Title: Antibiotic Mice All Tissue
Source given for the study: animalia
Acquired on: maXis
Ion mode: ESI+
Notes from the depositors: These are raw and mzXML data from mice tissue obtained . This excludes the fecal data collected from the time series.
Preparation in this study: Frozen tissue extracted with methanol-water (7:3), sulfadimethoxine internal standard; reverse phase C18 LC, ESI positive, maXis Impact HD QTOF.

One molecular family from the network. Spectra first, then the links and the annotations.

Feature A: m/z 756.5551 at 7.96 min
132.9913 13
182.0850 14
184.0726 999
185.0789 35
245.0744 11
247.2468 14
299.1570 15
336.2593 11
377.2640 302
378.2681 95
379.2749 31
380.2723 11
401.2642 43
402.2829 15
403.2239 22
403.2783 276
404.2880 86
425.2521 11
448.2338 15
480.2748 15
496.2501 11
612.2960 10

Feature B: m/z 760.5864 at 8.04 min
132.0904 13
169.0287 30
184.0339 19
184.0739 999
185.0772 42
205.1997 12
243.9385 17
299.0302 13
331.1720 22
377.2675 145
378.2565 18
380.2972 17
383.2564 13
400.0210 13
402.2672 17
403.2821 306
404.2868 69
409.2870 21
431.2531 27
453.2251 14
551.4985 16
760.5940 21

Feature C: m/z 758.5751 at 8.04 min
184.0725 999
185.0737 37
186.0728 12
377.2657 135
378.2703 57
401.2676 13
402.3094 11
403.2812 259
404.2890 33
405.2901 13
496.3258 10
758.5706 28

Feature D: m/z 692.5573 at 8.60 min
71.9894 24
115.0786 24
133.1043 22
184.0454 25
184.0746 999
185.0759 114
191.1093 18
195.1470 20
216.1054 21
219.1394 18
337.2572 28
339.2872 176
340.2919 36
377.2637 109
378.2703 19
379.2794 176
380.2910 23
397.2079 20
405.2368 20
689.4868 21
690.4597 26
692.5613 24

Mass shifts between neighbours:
C - A: 2.0200 (+H2)
B - A: 4.0314 (+H4)
A - D: 63.9977 (+C4O)

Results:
A: Fragments are those of a phosphatidylcholine. Mass fits PC 34:3, C42H78NO8P, as [M+H]+.
C: [M+H]+ of PC 34:2, C42H80NO8P. Estimated probability 0.97.
B: Fragments: 403.2821 C25H39O4+, 377.2675 C23H37O4+. Lipid: PC 34:1 (C42H82NO8P, [M+H]+).
D: Lipid: PC O-30:0 (C38H78NO7P, [M+H]+).
